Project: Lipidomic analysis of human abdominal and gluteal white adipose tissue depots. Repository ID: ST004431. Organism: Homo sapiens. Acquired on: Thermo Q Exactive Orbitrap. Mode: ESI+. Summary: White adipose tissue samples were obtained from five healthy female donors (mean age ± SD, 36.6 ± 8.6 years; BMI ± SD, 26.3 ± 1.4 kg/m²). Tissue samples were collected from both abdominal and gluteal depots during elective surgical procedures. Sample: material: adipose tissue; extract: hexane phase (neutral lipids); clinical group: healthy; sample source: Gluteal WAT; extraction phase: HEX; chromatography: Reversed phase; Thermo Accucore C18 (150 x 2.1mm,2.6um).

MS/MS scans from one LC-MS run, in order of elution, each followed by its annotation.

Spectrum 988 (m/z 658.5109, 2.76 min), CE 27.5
54.992 6
57.071 22 C4H9+
65.924 41
65.925 9
71.086 28 C5H11+
73.065 10 C4H9O+
85.102 17 C6H13+
87.045 43 C4H7O2+
89.060 100 C4H9O2+
96.965 22
107.071 12 C4H11O3+
117.091 5 C6H13O2+
131.070 13 C6H11O3+
133.086 92 C6H13O3+
146.967 6
149.117 14 C7H17O3+
150.886 5
175.097 9 C8H15O4+
177.112 15 C8H17O4+
194.236 6
198.883 5
212.769 6
221.139 7 C10H21O5+
230.906 5
241.018 5
272.969 6
368.853 6
428.513 6
447.433 6
496.748 6
543.693 6
554.788 6
565.512 6
ID: C33H72NO11+; most likely C33H68O11 as [M+NH4]+. No structure assigned. Likely class: Organooxygen compounds. (p = 0.96).
Ranked candidates for C33H68O11 [M+NH4]+: C13-Alcohol-10-ethoxylate, CCCCCCCCCCCCCOCCOCCOCCOCCOCCOCCOCCOCCOCCOCCO (0.45) | CC(C)CCCCCCCCCCOCCOCCOCCOCCOCCOCCOCCOCCOCCOCCO (0.07) | CCCCCCCCCCCCOCCOCCCOCCOCCOCCOCCOCCOCCOCCOCCO (0.05) | not listed (0.43)

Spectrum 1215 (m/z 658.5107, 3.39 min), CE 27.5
57.071 26 C4H9+
65.980 46
69.071 7 C5H9+
71.086 24 C5H11+
83.050 4 C5H7O+
85.102 16 C6H13+
86.030 5
87.045 11 C4H7O2+
87.081 8 C5H11O+
89.060 100 C4H9O2+
91.963 5
96.963 12
96.966 9
97.102 6 C7H13+
107.071 10 C4H11O3+
117.091 8 C6H13O2+
133.086 86 C6H13O3+
137.139 4
149.117 20 C7H17O3+
150.052 4
177.112 24 C8H17O4+
267.123 49 C14H19O5+
268.127 23
323.186 34 C18H27O5+
324.189 27
410.933 5
415.175 16
416.178 12
419.677 5
472.242 11
528.304 14
550.090 5
618.388 5
ID: C33H72NO11+; most likely C33H68O11 as [M+NH4]+. No structure assigned. Likely class: Organooxygen compounds. (p = 0.92).
Ranked candidates for C33H68O11 [M+NH4]+: C13-Alcohol-10-ethoxylate, CCCCCCCCCCCCCOCCOCCOCCOCCOCCOCCOCCOCCOCCOCCO (0.45) | CCCCCCCCCCOCCOCCOCCOCCOCCOCCOCCOCCOCCOCCOC(C)C (0.10) | CCCCCCCCCCCCOCCOCCCOCCOCCOCCOCCOCCOCCOCCOCCO (0.06) | CC(C)CCCCCCCCCCOCCOCCOCCOCCOCCOCCOCCOCCOCCOCCO (0.03) | not listed (0.36)

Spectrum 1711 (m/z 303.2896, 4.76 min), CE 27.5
57.071 100 C4H9+
69.071 17 C5H9+
71.086 76 C5H11+
80.948 14
82.946 15
85.102 48 C6H13+
87.081 13 C5H11O+
89.060 97
90.977 12
95.086 13 C7H11+
96.963 56
107.071 81 C4H11O3+
149.118 12 C7H17O3+
164.921 24
166.916 40
166.924 8
167.128 17
191.998 11
ID: C18H39O3+; most likely C18H38O3 as [M+H]+. No structure assigned. Likely class: Organooxygen compounds. (p = 0.97).
Ranked candidates for C18H38O3 [M+H]+: 2-(2-tetradecoxyethoxy)ethanol, CCCCCCCCCCCCCCOCCOCCO (0.49) | not listed (0.51)

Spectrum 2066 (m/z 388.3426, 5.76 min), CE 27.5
57.071 19 C4H9+
71.086 33 C5H11+
89.060 9
96.965 4
101.060 21 C5H9O2+
111.044 30 C6H7O2+
113.133 3
129.055 99 C6H9O3+
133.086 7
147.065 100 C6H11O4+
171.102 20 C9H15O3+
189.113 5 C9H17O4+
207.123 3
231.159 4 C12H23O4+
241.180 2
ID: The ion is C22H46NO4+. Likely class: Fatty Acyls. (p = 1.00)

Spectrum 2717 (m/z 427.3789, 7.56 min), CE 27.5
57.071 28 C4H9+
67.055 2
69.071 5 C5H9+
71.086 34 C5H11+
80.949 13
81.071 7 C6H9+
83.050 2
85.102 5 C6H13+
90.977 6
93.071 3
95.086 3
96.922 2
96.963 6
97.065 3
97.102 4
101.060 3
105.034 3
107.967 7
111.117 2
121.102 14
135.117 2
139.112 50 C9H15O+
149.096 4 C10H13O+
157.122 5 C9H17O2+
164.921 15
165.091 6 C10H13O2+
185.117 6 C10H17O3+
188.238 3
203.128 100 C10H19O4+
206.894 2
222.879 8
232.908 5
245.176 8 C13H25O4+
263.186 9
283.097 2
324.327 12
ID: C26H51O4+; most likely C26H50O4 as [M+H]+. No structure assigned. Likely class: Fatty Acyls. (p = 0.99).
Ranked candidates for C26H50O4 [M+H]+: Dioctyl sebacate, CCCCCCCCOC(=O)CCCCCCCCC(=O)OCCCCCCCC (0.18) | bis(6-methylheptyl) decanedioate, CC(C)CCCCCOC(=O)CCCCCCCCC(=O)OCCCCCC(C)C (0.08) | bis (2ethylhexyl) sebacate, CCCCC(CC)COC(=O)CCCCCCCCC(=O)OCC(CC)CCCC (0.06) | not listed (0.68)

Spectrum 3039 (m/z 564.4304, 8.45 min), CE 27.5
55.019 2
57.071 15 C4H9+
69.071 2
71.086 15 C5H11+
73.029 2
76.079 2
80.948 3
85.102 15 C6H13+
89.060 13
95.873 2
96.962 10
96.966 10
97.102 7 C7H13+
102.985 16 C3H3O2S+
111.117 6 C8H15+
119.052 2
120.996 100 C3H5O3S+
121.123 3
133.086 12
139.006 13 C3H7O4S+
163.042 15
164.921 3
181.053 21 C6H13O4S+
193.017 16 C6H9O5S+
211.027 15
228.755 3
232.908 3
253.074 6
289.184 3
292.865 3
343.132 6
345.979 2
359.028 5
ID: C30H62NO6S+; most likely C30H58O6S as [M+NH4]+. No structure assigned. (p = 0.90).
Ranked candidates for C30H58O6S [M+NH4]+: Propanoic acid, 3,3'-sulfonylbis-, didodecyl ester, CCCCCCCCCCCCOC(=O)CCS(=O)(=O)CCC(=O)OCCCCCCCCCCCC (0.16) | CCCCCCCCCCC(C)OC(=O)CCS(=O)(=O)CCC(=O)OC(C)CCCCCCCCCC (in silico) (0.03) | not listed (0.81)

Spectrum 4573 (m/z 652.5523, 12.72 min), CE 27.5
57.071 37 C4H9+
67.055 38 C5H7+
69.071 25 C5H9+
71.050 52 C4H7O+
71.086 23 C5H11+
81.071 62 C6H9+
83.086 28 C6H11+
85.102 18 C6H13+
89.060 50
93.070 22 C7H9+
95.086 73 C7H11+
96.965 14
97.102 35 C7H13+
99.081 10 C6H11O+
109.102 45 C8H13+
111.117 12 C8H15+
119.085 10 C9H11+
121.102 37
123.117 34
133.086 11
135.117 35
137.133 13 C10H17+
149.133 13 C11H17+
163.148 23 C12H19+
175.149 10 C13H19+
211.206 11 C14H27O+
227.201 57 C14H27O2+
263.237 12 C18H31O+
270.242 13
353.269 30
355.285 90 C21H39O4+
381.300 50
407.316 100 C25H43O4+
435.348 11 C27H47O4+
452.410 45 C28H54NO3+
547.473 56 C35H63O4+
ID: The ion is C39H74NO6+. Likely class: Glycerolipids. (p = 0.97)

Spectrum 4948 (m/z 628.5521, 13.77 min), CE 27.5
57.071 86 C4H9+
67.055 10 C5H7+
69.071 14 C5H9+
71.086 69 C5H11+
81.071 41 C6H9+
83.086 22 C6H11+
85.102 36 C6H13+
89.060 21
95.086 60 C7H11+
96.963 12
97.102 14 C7H13+
99.081 25 C6H11O+
109.102 34 C8H13+
111.117 10 C8H15+
123.117 15
127.112 44 C8H15O+
133.086 17
137.133 12 C10H17+
145.123 13 C8H17O2+
155.143 29 C10H19O+
173.154 7 C10H21O2+
183.174 7 C12H23O+
211.206 10 C14H27O+
239.237 11 C16H31O+
262.253 43 C18H32N+
288.922 11
309.279 7
313.274 19 C19H37O3+
327.253 8
355.285 100 C21H39O4+
357.147 9
383.316 58 C23H43O4+
411.347 19
439.379 67 C27H51O4+
467.410 56 C29H55O4+
495.442 29 C31H59O4+
ID: The ion is C37H74NO6+. Likely class: Glycerolipids. (p = 1.00)

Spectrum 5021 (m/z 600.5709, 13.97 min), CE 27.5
57.071 5 C4H9+
69.071 2 C5H9+
71.086 6 C5H11+
81.071 1 C6H9+
83.086 2 C6H11+
85.102 4 C6H13+
87.045 1 C4H7O2+
89.060 19
90.977 3
95.086 4 C7H11+
96.964 4
97.102 1 C7H13+
105.070 2 C8H9+
107.967 4
109.102 2 C8H13+
133.086 11
135.003 2
149.117 2
158.964 4
177.112 3
207.017 1
226.952 4
238.276 1
243.942 4
292.082 1
313.273 7
327.254 2
327.290 3
334.371 1
401.337 1
439.379 2
506.743 1
565.521 2
571.466 1
600.570 100 C38H75NNaO2+ precursor
ID: The ion is C38H75NNaO2+. This ion alone may not settle the call. (p = 0.92)

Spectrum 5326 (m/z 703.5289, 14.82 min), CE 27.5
54.979 10
57.071 32 C4H9+
69.071 14 C5H9+
71.086 34 C5H11+
83.086 13 C6H11+
87.045 24 C4H7O2+
87.081 15 C5H11O+
89.060 100
90.977 24
96.964 75
133.086 80
137.929 13
144.092 13
149.117 31 C7H17O3+
154.125 12
158.964 19
164.921 14
177.113 20
226.952 52
227.041 12
288.922 16
363.097 18
463.680 12
ID: Best ion formula, uncertain: C41H76KO6+.

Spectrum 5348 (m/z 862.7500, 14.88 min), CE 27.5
66.099 10
67.055 34 C5H7+
69.071 24 C5H9+
71.086 11 C5H11+
79.055 7 C6H7+
81.071 53 C6H9+
83.086 33 C6H11+
85.102 7 C6H13+
93.070 12 C7H9+
95.086 55 C7H11+
97.102 28 C7H13+
99.081 7 C6H11O+
107.086 12 C8H11+
109.102 41 C8H13+
111.117 15 C8H15+
121.102 38
123.117 25
133.102 7 C10H13+
135.117 31
137.133 16 C10H17+
147.117 8 C11H15+
149.133 16 C11H17+
163.149 8 C12H19+
219.211 11 C16H27+
237.222 20 C16H29O+
263.237 14 C18H31O+
311.259 16 C19H35O3+
545.457 17 C35H61O4+
547.473 72 C35H63O4+
549.488 13
563.471 7 C35H63O5+
563.505 8 C36H67O4+
573.489 100 C37H65O4+
575.505 10 C37H67O4+
589.483 7 C37H65O5+
599.505 6
ID: Best ion formula, uncertain: C53H100NO7+.

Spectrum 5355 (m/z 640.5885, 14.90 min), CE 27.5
57.034 6 C3H5O+
57.071 29 C4H9+
65.931 13
67.055 9 C5H7+
69.071 20 C5H9+
71.086 26 C5H11+
81.071 22 C6H9+
83.086 33 C6H11+
85.102 18 C6H13+
89.060 53
93.071 8 C7H9+
95.086 38 C7H11+
96.965 5
97.102 27 C7H13+
107.086 17 C8H11+
109.102 25 C8H13+
111.117 10 C8H15+
121.102 28
123.117 13
133.086 51
135.117 99
137.133 6 C10H17+
149.117 9 C7H17O3+
149.133 13 C11H17+
177.113 14
191.180 20 C14H23+
195.123 8 C8H19O5+
239.149 9
247.242 6 C18H31+
265.253 8
283.175 5
300.896 12
311.314 6
339.290 100 C21H39O3+
341.305 91 C21H41O3+
605.551 48 C39H73O4+ loss of H2O + NH3
ID: C39H78NO5+; most likely C39H74O5 as [M+NH4]+. No structure assigned. Likely class: Glycerolipids. (p = 0.99)

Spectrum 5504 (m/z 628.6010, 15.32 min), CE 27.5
57.071 2 C4H9+
69.071 1 C5H9+
71.086 1 C5H11+
81.070 1 C6H9+
83.086 1 C6H11+
85.102 1 C6H13+
89.060 4
90.977 1
95.086 1 C7H11+
96.965 1
97.102 1 C7H13+
109.102 1 C8H13+
123.117 1
133.086 4
149.118 1
177.112 1
288.922 2
313.274 3
355.285 1
357.148 2
425.133 1
467.410 1
628.601 100 C40H79NNaO2+ precursor
ID: The ion is C40H79NNaO2+. Likely class: Sphingolipids. This ion alone may not settle the call. (p = 0.98)

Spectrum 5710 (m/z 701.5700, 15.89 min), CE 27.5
57.071 18 C4H9+
69.071 5 C5H9+
71.086 9 C5H11+
77.952 5
81.071 4 C6H9+
83.086 8 C6H11+
85.065 5 C5H9O+
85.102 6 C6H13+
91.058 5
95.086 6 C7H11+
96.964 13
97.102 4 C7H13+
109.102 6 C8H13+
123.117 5
135.117 5
167.056 4 C5H11O6+
216.923 6
225.044 7
226.043 4
226.952 6
239.095 13
240.095 8
241.093 5
265.252 4 C16H34NaO+
299.062 4
397.332 13 C24H45O4+
419.313 5 C24H44NaO4+
423.347 15
437.363 5
445.330 14 C26H46NaO4+
451.380 4 C28H51O4+
459.346 6 C27H48NaO4+
473.360 4
577.519 10 C35H70NaO4+
599.500 5
701.570 100 C42H78NaO6+ precursor
ID: Best ion formula, uncertain: C42H78NaO6+.

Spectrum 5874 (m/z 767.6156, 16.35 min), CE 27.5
57.071 3 C4H9+
67.055 5 C5H7+
69.071 3 C5H9+
71.086 2 C5H11+
81.071 7 C6H9+
83.086 6 C6H11+
93.070 2 C7H9+
95.086 7 C7H11+
97.102 4 C7H13+
107.086 3 C8H11+
109.102 6 C8H13+
111.117 2 C8H15+
121.101 5
123.117 3
135.117 7
149.132 2 C11H17+
163.148 2 C12H19+
463.379 8
465.394 7
485.361 8 C29H50NaO4+
487.376 7 C29H52NaO4+
491.410 8
513.392 10 C31H54NaO4+
517.426 2
519.441 4
539.407 2 C33H56NaO4+
541.423 4 C33H58NaO4+
545.458 3
547.473 5
567.438 4
569.455 5 C35H62NaO4+
575.504 4
597.486 5 C37H66NaO4+
601.520 2
623.501 2
767.616 100 C47H84NaO6+ precursor
ID: Best ion formula, uncertain: C47H84NaO6+.

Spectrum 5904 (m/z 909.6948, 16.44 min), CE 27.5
67.055 30 C5H7+
69.071 22 C5H9+
71.086 25 C5H11+
80.948 36
81.071 54 C6H9+
83.086 47 C6H11+
85.102 16 C6H13+
90.977 14
95.086 71 C7H11+
96.962 13
96.966 14
97.102 22 C7H13+
101.080 16
101.084 24
107.086 13 C8H11+
109.102 37 C8H13+
111.117 17 C8H15+
121.102 32
123.117 15
135.117 19
137.133 14 C10H17+
149.133 21 C11H17+
164.921 57
265.253 14 C18H33O+
307.225 16
313.274 15
321.239 37
333.204 16
335.256 60
339.291 12 C21H39O3+
597.484 25
627.498 100 C35H72KO6+
629.509 14 C42H70KO+
641.510 32
653.470 15
655.528 58 C37H76KO6+
ID: Best ion formula, uncertain: C55H98KO7+.

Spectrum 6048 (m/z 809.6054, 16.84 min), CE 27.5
57.071 36 C4H9+
67.055 30 C5H7+
69.071 52 C5H9+
71.086 42 C5H11+
81.070 95 C6H9+
83.086 58 C6H11+
85.102 34 C6H13+
95.086 100 C7H11+
96.963 82
96.966 33
97.102 89 C7H13+
109.102 89 C8H13+
121.102 44
123.117 50
135.923 29
137.952 28
155.131 26
226.951 32
270.114 33
357.260 32 C27H33+
506.427 46 C34H59K+•
536.443 33
544.096 31
550.495 30
704.244 32
741.599 52
ID: Best ion formula, uncertain: C49H86KO6+.

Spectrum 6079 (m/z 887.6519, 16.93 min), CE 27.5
67.055 17 C5H7+
69.071 28 C5H9+
71.086 17 C5H11+
79.055 12 C6H7+
81.071 46 C6H9+
83.086 25 C6H11+
90.092 21
93.070 18 C7H9+
95.086 45 C7H11+
96.089 9
96.963 43
97.102 17 C7H13+
109.102 24 C8H13+
111.081 10 C7H11O+
111.117 9 C8H15+
121.102 18
123.117 13
135.117 12
149.133 10 C11H17+
161.132 9 C12H17+
228.964 8
277.216 13
293.211 10
337.274 11 C21H37O3+
515.406 13
547.799 8
573.487 11
575.502 10
576.506 15 C39H69K+•
588.469 12 C39H65KO+•
590.484 9
716.080 8
771.611 100 C50H84KO3+
797.008 9
819.646 84
887.662 47 C55H92KO6+ precursor
ID: Best ion formula, uncertain: C55H92KO6+.
